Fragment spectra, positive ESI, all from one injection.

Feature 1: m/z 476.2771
337.273 : 100 [C21H37O3+]
335.257 : 46 [C21H35O3+]
67.055 : 36 [C5H7+]
81.070 : 35 [C6H9+]
62.061 : 31 [C2H8NO+]
86.097 : 29 [C5H12N+]
95.086 : 27 [C7H11+]
69.070 : 19 [C5H9+]
55.055 : 15 [C4H7+]
93.070 : 14 [C7H9+]
Call: Ion formula C23H43NO7P+; adduct and structure open. Class: Glycerophospholipids. Estimated probability 0.98. RT = 172 s

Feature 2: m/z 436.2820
436.281 : 100 [precursor]
282.278 : 85 [C18H36NO+]
264.268 : 76 [C18H34N+]
82.066 : 43 [C5H8N+]
418.271 : 40 [C21H41NO5P+ loss of H2O]
81.070 : 19 [C6H9+]
283.282 : 18
67.055 : 17 [C5H7+]
95.086 : 17 [C7H11+]
55.055 : 15 [C4H7+]
Call: Ion formula C21H43NO6P+; adduct and structure open. Estimated probability 1.00. RT = 173 s

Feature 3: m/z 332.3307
91.055 : 100 [C7H7+]
332.331 : 92 [precursor]
58.066 : 37 [C3H8N+]
240.268 : 22 [C16H34N+ loss of C7H8]
92.058 : 7
Call: Ion formula C23H42N+; adduct and structure open. Class: Benzene and substituted derivatives. Estimated probability 1.00. RT = 181 s

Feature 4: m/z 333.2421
91.055 : 100 [C7H7+]
71.086 : 83 [C5H11+]
81.070 : 70 [C6H9+]
93.070 : 60 [C7H9+]
79.055 : 58 [C6H7+]
105.070 : 54 [C8H9+]
67.055 : 54 [C5H7+]
55.019 : 53
117.070 : 50 [C9H9+]
99.081 : 49 [C6H11O+]
Call: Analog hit: FA 20:4;O | [M+H-H2O]+ | delta +30.0106 | +CH2O. Ion formula C21H33O3+. The scaffold is a hypothesis. RT = 191 s

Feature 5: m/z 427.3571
165.091 : 100 [C10H13O2+]
69.070 : 36 [C5H9+]
85.029 : 33 [C4H5O2+]
95.086 : 20 [C7H11+]
427.355 : 19 [precursor]
81.070 : 17 [C6H9+]
109.101 : 15 [C8H13+]
83.086 : 15 [C6H11+]
55.055 : 15 [C4H7+]
57.071 : 13 [C4H9+]
Call: Ion formula C29H47O2+; adduct and structure open. Class: Prenol lipids. Estimated probability 0.99. RT = 199 s

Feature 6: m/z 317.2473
317.247 : 100 [precursor]
81.070 : 48 [C6H9+]
91.055 : 36 [C7H7+]
67.055 : 35 [C5H7+]
119.086 : 32 [C9H11+]
105.070 : 31 [C8H9+]
95.086 : 29 [C7H11+]
93.070 : 28 [C7H9+]
133.101 : 28 [C10H13+]
121.101 : 24 [C9H13+]
Call: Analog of 6-pentadeca-1,3,6,9-tetraenyloxan-2-one (CCCCCC=CCC=CCC=CC=CC1CCCC(=O)O1); mass difference +14.0157, +CH2. That gives C21H32O2 ([M+H]+). Probably one more CH2 (methylated form or homolog); the site is not known. The link is tentative. RT = 203 s

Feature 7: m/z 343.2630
343.262 : 100 [precursor]
93.070 : 35 [C7H9+]
81.070 : 34 [C6H9+]
91.055 : 32 [C7H7+]
131.085 : 30 [C10H11+]
67.055 : 28 [C5H7+]
119.086 : 27 [C9H11+]
95.086 : 26 [C7H11+]
105.070 : 24 [C8H9+]
107.086 : 24 [C8H11+]
Call: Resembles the [M+H]+ spectrum of FA 22:6 (m/z 329.2475); the precursor differs by +CH2. Ion C23H35O2+, neutral C23H34O2. Most simply one more CH2 (methylated form or homolog), position undetermined. Treat the relationship as a lead only. RT = 205 s

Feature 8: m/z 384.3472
86.097 : 100 [C5H12N+]
146.117 : 45 [C7H16NO2+]
184.073 : 27
264.268 : 14
95.086 : 9 [C7H11+]
69.070 : 8 [C5H9+]
81.070 : 7 [C6H9+]
57.071 : 7 [C4H9+]
125.000 : 6
67.055 : 5 [C5H7+]
Call: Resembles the [M+H]+ spectrum of Leu-C16:0 (CCCCCCCCCCCCCCCC(=O)NC(CC(C)C)C(=O)O, m/z 370.3316); the precursor differs by +CH2. Formula C23H45NO3, [M+H]+. Probably one more CH2 (methylated form or homolog); the site is not known. The scaffold is a hypothesis. RT = 210 s

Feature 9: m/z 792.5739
184.073 : 100 [C5H15NO4P+]
86.097 : 32 [C5H12N+]
125.000 : 20 [C2H6O4P+]
185.077 : 9
60.081 : 6 [C3H10N+]
Call: Lipid PC 34:1;O2 (C42H82NO10P, [M+H]+); chains and positions are not fixed. Estimated probability 0.91. RT = 211 s

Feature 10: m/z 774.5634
184.073 : 100 [C5H15NO4P+]
86.097 : 30 [C5H12N+]
125.000 : 21 [C2H6O4P+]
60.081 : 6 [C3H10N+]
185.077 : 5
Call: Ion formula C42H81NO9P+; adduct and structure open. Class: Glycerophospholipids. Estimated probability 0.95. RT = 213 s

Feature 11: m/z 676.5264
282.279 : 100 [C18H36NO+]
184.073 : 74 [C5H15NO4P+]
86.097 : 21 [C5H12N+]
283.282 : 17
125.000 : 14 [C2H6O4P+]
72.045 : 12 [C3H6NO+]
60.081 : 4 [C3H10N+]
Call: Level 3: PC O-29:1 | C37H74NO7P | [M+H]+. Sum composition; the individual chains are not resolved. RT = 222 s

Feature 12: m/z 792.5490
184.073 : 100 [C5H15NO4P+]
86.097 : 33 [C5H12N+]
125.000 : 21 [C2H6O4P+]
185.077 : 9
60.081 : 6 [C3H10N+]
Call: Ion formula probably C45H79NO8P+. RT = 223 s

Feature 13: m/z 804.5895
184.073 : 100 [C5H15NO4P+]
86.097 : 52 [C5H12N+]
385.273 : 38
67.055 : 22 [C5H7+]
125.000 : 22 [C2H6O4P+]
91.055 : 21 [C7H7+]
146.982 : 20
79.055 : 18 [C6H7+]
81.070 : 18 [C6H9+]
93.070 : 16 [C7H9+]
Call: Ion formula C47H83NO7P+; adduct and structure open. Class: Glycerophospholipids. Estimated probability 0.99. RT = 263 s

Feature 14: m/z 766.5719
184.073 : 100 [C5H15NO4P+]
86.097 : 42 [C5H12N+]
125.000 : 20 [C2H6O4P+]
146.982 : 12
67.055 : 7 [C5H7+]
81.070 : 6 [C6H9+]
57.071 : 6 [C4H9+]
60.081 : 6 [C3H10N+]
71.073 : 6
69.070 : 6 [C5H9+]
Call: Ion formula C44H81NO7P+; adduct and structure open. Class: Glycerophospholipids. Estimated probability 0.99. RT = 271 s

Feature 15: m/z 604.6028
264.268 : 100 [C18H34N+]
82.066 : 21 [C5H8N+]
265.271 : 18
282.278 : 10 [C18H36NO+]
252.268 : 8 [C17H34N+]
604.603 : 6 [precursor]
67.055 : 6 [C5H7+]
81.070 : 5 [C6H9+]
95.086 : 5 [C7H11+]
56.050 : 5 [C3H6N+]
Call: Ion formula C40H78NO2+; adduct and structure open. Class: Sphingolipids. Estimated probability 1.00. RT = 299 s

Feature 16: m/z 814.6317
184.073 : 100 [C5H15NO4P+]
86.097 : 30 [C5H12N+]
125.000 : 21 [C2H6O4P+]
185.077 : 7
60.081 : 6 [C3H10N+]
Call: C46H89NO8P+; most likely C46H88NO8P as [M+H]+. No structure assigned. Class: Glycerophospholipids. Estimated probability 0.99. RT = 331 s

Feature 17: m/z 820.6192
184.073 : 100
86.097 : 51 [C5H12N+]
125.000 : 20
146.982 : 16 [C2H5NaO4P+]
57.071 : 8 [C4H9+]
71.073 : 7
71.086 : 7 [C5H11+]
761.542 : 6
185.077 : 5
60.081 : 5 [C3H10N+]
Call: Ion formula C46H88NNaO7P+; adduct and structure open. Class: Glycerophospholipids. Another ion of the same compound would help confirm this. Estimated probability 0.97. RT = 338 s

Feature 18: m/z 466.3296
112.112 : 100 [C7H14N+]
84.081 : 83 [C5H10N+]
113.000 : 64 [CH6O4P+]
294.315 : 62 [C20H40N+]
129.139 : 57
466.329 : 37 [precursor]
312.325 : 33
184.073 : 31 [C5H15NO4P+]
72.081 : 30 [C4H10N+]
57.070 : 29 [C4H9+]
Call: C23H49NO6P+ fits the precursor and fragments; [M+H]+ of C23H48NO6P. Structure not assigned. RT = 347 s

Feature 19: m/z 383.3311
383.329 : 100 [precursor]
81.070 : 61 [C6H9+]
95.086 : 47 [C7H11+]
97.065 : 33 [C6H9O+]
109.065 : 29 [C7H9O+]
109.101 : 29 [C8H13+]
105.070 : 28 [C8H9+]
69.070 : 24 [C5H9+]
93.070 : 23 [C7H9+]
107.086 : 21 [C8H11+]
Call: Ion formula C27H43O+; adduct and structure open. Class: Steroids and steroid derivatives. Estimated probability 0.99. RT = 415 s

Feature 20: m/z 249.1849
81.070 : 100 [C6H9+]
95.086 : 92 [C7H11+]
67.055 : 87 [C5H7+]
136.048 : 76
93.070 : 74 [C7H9+]
247.242 : 64
121.101 : 58 [C9H13+]
79.055 : 56 [C6H7+]
135.117 : 53 [C10H15+]
109.101 : 50 [C8H13+]
Call: Ion formula C16H25O2+; adduct and structure open. Estimated probability 1.00. RT = 420 s

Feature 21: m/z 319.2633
319.262 : 100 [precursor]
81.070 : 66 [C6H9+]
67.055 : 64 [C5H7+]
95.086 : 64 [C7H11+]
93.070 : 52 [C7H9+]
121.101 : 47 [C9H13+]
79.055 : 36 [C6H7+]
91.055 : 34 [C7H7+]
107.086 : 29 [C8H11+]
105.070 : 26 [C8H9+]
Call: Ion formula C21H35O2+; adduct and structure open. Estimated probability 1.00. RT = 425 s

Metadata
Organism: Mus musculus
MS platform: Q Exactive Plus
Treatment: carnitine
Health: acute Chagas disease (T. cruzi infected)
Intestine segment position: B
Material: large intestine tissue
Time: 10 days of treatment
Title: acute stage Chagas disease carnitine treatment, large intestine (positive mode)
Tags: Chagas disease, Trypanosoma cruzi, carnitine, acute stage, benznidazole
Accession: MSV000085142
